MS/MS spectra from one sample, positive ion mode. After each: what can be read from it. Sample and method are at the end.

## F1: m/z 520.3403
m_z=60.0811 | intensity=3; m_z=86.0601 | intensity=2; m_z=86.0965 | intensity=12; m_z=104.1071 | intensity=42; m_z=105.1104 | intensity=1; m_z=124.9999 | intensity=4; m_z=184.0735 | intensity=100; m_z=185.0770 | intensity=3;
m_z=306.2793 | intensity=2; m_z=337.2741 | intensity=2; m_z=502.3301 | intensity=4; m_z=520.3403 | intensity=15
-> LPC 18:2, C26H50NO7P, [M+H]+; lysophosphatidylcholine by its class-specific fragments. Retention time: 6.3 min.
Fragment ions: 520.3403 precursor; 184.0735 C5H15NO4P+; 124.9999 C2H6O4P+; 104.1071 C5H14NO+; 86.0965 C5H12N+

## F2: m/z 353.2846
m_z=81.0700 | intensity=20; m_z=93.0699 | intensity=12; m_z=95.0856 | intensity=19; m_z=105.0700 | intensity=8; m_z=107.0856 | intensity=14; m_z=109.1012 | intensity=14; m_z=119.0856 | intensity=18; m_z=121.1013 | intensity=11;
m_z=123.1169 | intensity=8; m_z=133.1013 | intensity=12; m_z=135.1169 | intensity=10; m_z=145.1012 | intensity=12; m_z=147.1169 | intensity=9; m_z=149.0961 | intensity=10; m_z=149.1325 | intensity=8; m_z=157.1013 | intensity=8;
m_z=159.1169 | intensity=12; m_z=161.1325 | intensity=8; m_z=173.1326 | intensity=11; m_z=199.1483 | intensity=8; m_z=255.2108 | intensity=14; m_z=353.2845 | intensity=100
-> Ion formula probably C25H37O+. Another ion of the same compound would help confirm this. Confidence 0.89. Retention time: 6.3 min.
Fragment ions: 353.2845 precursor; 255.2108 C19H27+; 199.1483 C15H19+; 173.1326 C13H17+; 161.1325 C12H17+; 159.1169 C12H15+; 157.1013 C12H13+; 149.1325 C11H17+; 149.0961 C10H13O+; 147.1169 C11H15+; 145.1012 C11H13+; 135.1169 C10H15+; 119.0856 C9H11+; 109.1012 C8H13+; 107.0856 C8H11+; 105.0700 C8H9+; 95.0856 C7H11+; 93.0699 C7H9+; 81.0700 C6H9+

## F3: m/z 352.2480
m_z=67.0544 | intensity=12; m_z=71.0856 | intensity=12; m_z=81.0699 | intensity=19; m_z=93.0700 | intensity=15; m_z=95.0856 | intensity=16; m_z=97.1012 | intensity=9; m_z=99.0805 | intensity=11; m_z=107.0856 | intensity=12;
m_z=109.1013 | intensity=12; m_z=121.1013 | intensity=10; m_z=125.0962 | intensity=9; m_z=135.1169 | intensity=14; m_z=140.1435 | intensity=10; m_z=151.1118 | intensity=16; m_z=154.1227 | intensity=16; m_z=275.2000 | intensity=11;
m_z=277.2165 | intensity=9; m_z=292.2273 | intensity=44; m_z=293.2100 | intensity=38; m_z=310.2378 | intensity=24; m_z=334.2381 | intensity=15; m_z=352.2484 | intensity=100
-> Composition C20H34NO4+; not identified further. Confidence 0.99. Retention time: 6.3 min.
Fragment ions: 352.2484 precursor; 334.2381 C20H32NO3+; 310.2378 C18H32NO3+; 292.2273 C18H30NO2+; 277.2165 C18H29O2+; 275.2000 C18H27O2+; 154.1227 C9H16NO+; 151.1118 C10H15O+; 140.1435 C9H18N+; 135.1169 C10H15+; 125.0962 C8H13O+; 109.1013 C8H13+; 107.0856 C8H11+; 99.0805 C6H11O+; 97.1012 C7H13+; 95.0856 C7H11+; 93.0700 C7H9+; 81.0699 C6H9+; 71.0856 C5H11+; 67.0544 C5H7+

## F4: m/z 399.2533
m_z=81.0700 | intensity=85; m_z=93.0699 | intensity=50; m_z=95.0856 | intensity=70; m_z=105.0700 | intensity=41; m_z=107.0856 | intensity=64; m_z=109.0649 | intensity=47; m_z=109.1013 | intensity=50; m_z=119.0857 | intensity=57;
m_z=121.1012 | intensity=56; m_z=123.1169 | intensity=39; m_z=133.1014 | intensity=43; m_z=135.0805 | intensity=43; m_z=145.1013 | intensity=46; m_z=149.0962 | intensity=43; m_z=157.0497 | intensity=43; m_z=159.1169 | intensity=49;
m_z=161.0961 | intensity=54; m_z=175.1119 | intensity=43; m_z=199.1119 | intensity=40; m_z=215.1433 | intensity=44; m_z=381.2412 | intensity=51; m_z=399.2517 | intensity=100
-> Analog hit: terpestacin | CC1=CCC2(C)C(=O)C(=O)C(=C(C)CO)C2CCC(C)C(O)CCC(C)=CCC1 | [M+H]+ | delta -4.0313 | -H4. Likely C25H34O4, observed as [M+H]+. The link is tentative. Retention time: 6.3 min.
Fragment ions: 399.2517 precursor; 199.1119 C14H15O+; 175.1119 C12H15O+; 161.0961 C11H13O+; 159.1169 C12H15+; 149.0962 C10H13O+; 145.1013 C11H13+; 135.0805 C9H11O+; 119.0857 C9H11+; 109.1013 C8H13+; 107.0856 C8H11+; 105.0700 C8H9+; 95.0856 C7H11+; 93.0699 C7H9+; 81.0700 C6H9+

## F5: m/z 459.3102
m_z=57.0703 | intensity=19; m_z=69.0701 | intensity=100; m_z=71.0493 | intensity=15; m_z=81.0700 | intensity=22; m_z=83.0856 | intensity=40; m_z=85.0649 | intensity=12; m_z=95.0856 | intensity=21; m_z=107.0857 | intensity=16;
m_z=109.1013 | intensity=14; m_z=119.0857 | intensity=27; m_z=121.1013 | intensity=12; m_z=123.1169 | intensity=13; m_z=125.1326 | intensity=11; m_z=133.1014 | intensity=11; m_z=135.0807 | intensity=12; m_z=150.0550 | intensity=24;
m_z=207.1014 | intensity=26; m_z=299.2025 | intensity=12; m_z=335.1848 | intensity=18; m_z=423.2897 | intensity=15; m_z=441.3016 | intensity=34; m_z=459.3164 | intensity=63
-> Unknown. Retention time: 6.3 min.

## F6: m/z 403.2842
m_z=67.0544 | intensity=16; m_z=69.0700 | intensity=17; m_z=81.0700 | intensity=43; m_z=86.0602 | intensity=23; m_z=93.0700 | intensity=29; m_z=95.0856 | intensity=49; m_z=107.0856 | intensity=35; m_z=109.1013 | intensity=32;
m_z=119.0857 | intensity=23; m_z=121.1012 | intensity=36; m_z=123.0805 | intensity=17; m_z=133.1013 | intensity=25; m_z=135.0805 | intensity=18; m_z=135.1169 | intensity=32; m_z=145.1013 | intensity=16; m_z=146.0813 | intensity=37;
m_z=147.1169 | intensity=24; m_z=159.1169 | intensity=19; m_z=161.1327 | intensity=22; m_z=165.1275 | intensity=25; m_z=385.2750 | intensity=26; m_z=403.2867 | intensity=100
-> Composition C25H39O4+; not identified further. Confidence 1.00. Retention time: 6.3 min.
Candidates for C25H38O4 [M+H]+, with the chance of each: 0.48 terpestacin, CC1=CCC2(C)C(=O)C(O)=C(C(C)CO)C2CC=C(C)C(O)CCC(C)=CCC1; 0.52 something else
Fragment ions: 403.2867 precursor; 385.2750 C25H37O3+; 165.1275 C11H17O+; 161.1327 C12H17+; 159.1169 C12H15+; 147.1169 C11H15+; 145.1013 C11H13+; 135.1169 C10H15+; 135.0805 C9H11O+; 123.0805 C8H11O+; 119.0857 C9H11+; 109.1013 C8H13+; 107.0856 C8H11+; 95.0856 C7H11+; 93.0700 C7H9+; 81.0700 C6H9+; 69.0700 C5H9+; 67.0544 C5H7+

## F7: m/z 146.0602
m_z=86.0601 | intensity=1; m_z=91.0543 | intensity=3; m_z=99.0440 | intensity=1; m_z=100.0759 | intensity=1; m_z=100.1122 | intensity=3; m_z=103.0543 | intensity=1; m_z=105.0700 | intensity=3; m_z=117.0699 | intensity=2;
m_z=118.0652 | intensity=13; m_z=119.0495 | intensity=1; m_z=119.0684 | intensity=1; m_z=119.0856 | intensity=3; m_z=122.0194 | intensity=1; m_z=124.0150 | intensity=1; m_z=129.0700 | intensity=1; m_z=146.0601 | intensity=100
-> Composition C9H8NO+; not identified further. Confidence 1.00. Retention time: 6.4 min.
Fragment ions: 146.0601 precursor; 119.0495 C8H7O+; 118.0652 C8H8N+; 103.0543 C8H7+; 91.0543 C7H7+

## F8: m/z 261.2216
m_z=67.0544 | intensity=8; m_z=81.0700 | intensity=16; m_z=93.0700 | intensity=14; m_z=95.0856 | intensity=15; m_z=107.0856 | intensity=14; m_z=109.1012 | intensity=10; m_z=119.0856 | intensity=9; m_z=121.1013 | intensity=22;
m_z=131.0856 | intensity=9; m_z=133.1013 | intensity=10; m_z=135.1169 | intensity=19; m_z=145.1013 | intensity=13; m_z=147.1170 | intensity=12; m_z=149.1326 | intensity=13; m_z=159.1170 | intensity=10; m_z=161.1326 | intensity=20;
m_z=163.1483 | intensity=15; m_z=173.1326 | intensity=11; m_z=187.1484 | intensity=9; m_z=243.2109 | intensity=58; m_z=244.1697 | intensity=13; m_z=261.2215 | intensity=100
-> Composition C18H29O+; not identified further. Confidence 1.00. Retention time: 6.3 min.
Fragment ions: 261.2215 precursor; 243.2109 C18H27+; 187.1484 C14H19+; 173.1326 C13H17+; 163.1483 C12H19+; 161.1326 C12H17+; 159.1170 C12H15+; 149.1326 C11H17+; 147.1170 C11H15+; 145.1013 C11H13+; 135.1169 C10H15+; 131.0856 C10H11+; 119.0856 C9H11+; 109.1012 C8H13+; 107.0856 C8H11+; 95.0856 C7H11+; 93.0700 C7H9+; 81.0700 C6H9+; 67.0544 C5H7+

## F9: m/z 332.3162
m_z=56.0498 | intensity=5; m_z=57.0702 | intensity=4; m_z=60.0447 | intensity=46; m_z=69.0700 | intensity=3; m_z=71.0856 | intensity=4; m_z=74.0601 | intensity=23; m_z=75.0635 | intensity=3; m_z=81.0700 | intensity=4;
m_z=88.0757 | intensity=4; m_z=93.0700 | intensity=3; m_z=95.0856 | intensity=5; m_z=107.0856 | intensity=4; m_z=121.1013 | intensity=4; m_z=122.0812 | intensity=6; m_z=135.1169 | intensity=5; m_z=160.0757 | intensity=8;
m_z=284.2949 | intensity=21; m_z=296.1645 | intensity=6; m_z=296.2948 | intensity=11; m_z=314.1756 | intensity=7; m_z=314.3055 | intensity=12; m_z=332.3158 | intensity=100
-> Likely formula C19H41NO3 ([M+H]+, ion C19H42NO3+). Confidence 0.84. Retention time: 6.3 min.
Fragment ions: 332.3158 precursor; 314.3055 C19H40NO2+; 296.2948 C19H38NO+; 284.2949 C18H38NO+; 135.1169 C10H15+; 122.0812 C4H12NO3+; 107.0856 C8H11+; 95.0856 C7H11+; 93.0700 C7H9+; 88.0757 C4H10NO+; 81.0700 C6H9+; 74.0601 C3H8NO+; 71.0856 C5H11+; 69.0700 C5H9+; 60.0447 C2H6NO+; 57.0702 C4H9+; 56.0498 C3H6N+

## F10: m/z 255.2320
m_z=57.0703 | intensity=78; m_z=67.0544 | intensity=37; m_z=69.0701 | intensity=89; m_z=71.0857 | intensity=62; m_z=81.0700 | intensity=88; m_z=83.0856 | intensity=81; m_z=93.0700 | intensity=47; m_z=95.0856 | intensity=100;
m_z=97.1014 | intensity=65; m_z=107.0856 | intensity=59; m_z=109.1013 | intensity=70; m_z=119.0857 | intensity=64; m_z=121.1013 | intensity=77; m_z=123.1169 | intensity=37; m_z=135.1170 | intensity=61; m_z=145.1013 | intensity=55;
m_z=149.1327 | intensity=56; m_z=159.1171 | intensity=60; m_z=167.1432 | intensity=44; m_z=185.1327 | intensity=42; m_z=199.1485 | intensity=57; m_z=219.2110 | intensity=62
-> Composition C16H31O2+; not identified further. Class: Fatty Acyls. Confidence 1.00. Retention time: 6.3 min.
Fragment ions: 219.2110 C16H27+; 167.1432 C11H19O+; 135.1170 C10H15+; 119.0857 C9H11+; 109.1013 C8H13+; 107.0856 C8H11+; 97.1014 C7H13+; 95.0856 C7H11+; 93.0700 C7H9+; 83.0856 C6H11+; 81.0700 C6H9+; 71.0857 C5H11+; 69.0701 C5H9+; 67.0544 C5H7+; 57.0703 C4H9+

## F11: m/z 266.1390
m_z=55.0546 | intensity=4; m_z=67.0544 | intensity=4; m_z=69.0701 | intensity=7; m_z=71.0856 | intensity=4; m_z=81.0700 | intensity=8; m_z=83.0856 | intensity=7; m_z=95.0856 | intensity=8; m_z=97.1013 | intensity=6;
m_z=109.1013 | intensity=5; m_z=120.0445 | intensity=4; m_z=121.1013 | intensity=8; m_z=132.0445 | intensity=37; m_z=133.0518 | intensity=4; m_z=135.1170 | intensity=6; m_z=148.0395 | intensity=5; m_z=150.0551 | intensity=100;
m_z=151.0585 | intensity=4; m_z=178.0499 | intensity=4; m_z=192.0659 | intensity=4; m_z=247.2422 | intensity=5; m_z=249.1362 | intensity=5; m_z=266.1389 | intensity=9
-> Composition C14H20NO4+; not identified further. Confidence 0.99. Retention time: 6.4 min.
Fragment ions: 266.1389 precursor; 178.0499 C9H8NO3+; 150.0551 C8H8NO2+; 148.0395 C8H6NO2+; 135.1170 C10H15+; 132.0445 C8H6NO+; 120.0445 C7H6NO+; 109.1013 C8H13+; 97.1013 C7H13+; 95.0856 C7H11+; 83.0856 C6H11+; 81.0700 C6H9+; 71.0856 C5H11+; 69.0701 C5H9+; 55.0546 C4H7+

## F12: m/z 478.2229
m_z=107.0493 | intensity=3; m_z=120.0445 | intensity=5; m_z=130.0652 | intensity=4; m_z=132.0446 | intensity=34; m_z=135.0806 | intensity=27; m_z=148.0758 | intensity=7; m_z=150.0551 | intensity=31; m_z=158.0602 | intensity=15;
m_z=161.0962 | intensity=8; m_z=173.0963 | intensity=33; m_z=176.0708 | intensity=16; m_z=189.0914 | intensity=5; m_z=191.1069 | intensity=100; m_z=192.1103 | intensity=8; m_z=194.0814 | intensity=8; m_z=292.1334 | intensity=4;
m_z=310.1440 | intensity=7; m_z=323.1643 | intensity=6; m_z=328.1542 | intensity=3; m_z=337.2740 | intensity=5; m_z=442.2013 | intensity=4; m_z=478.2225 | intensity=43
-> Likely formula C28H31NO6 ([M+H]+, ion C28H32NO6+). Class: Benzene and substituted derivatives. Confidence 0.92. Retention time: 6.4 min.
Candidates for C28H31NO6 [M+H]+, with the chance of each: 0.22 CC(C)(c1ccc(OCC(O)CNc2ccccc2C(=O)O)cc1)c1ccc(OCC2CO2)cc1 (in silico); 0.78 something else
Fragment ions: 478.2225 precursor; 323.1643 C21H23O3+; 310.1440 C19H20NO3+; 194.0814 C10H12NO3+; 191.1069 C12H15O2+; 189.0914 C12H13O2+; 176.0708 C10H10NO2+; 173.0963 C12H13O+; 161.0962 C11H13O+; 158.0602 C10H8NO+; 150.0551 C8H8NO2+; 148.0758 C9H10NO+; 135.0806 C9H11O+; 132.0446 C8H6NO+; 130.0652 C9H8N+; 120.0445 C7H6NO+

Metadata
Sample origin: Alternaria
Acquired on: Q Exactive
Sample: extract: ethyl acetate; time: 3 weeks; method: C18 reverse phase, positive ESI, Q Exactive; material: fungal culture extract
Project: Chemical and Genetic Fungal Diversity
Repository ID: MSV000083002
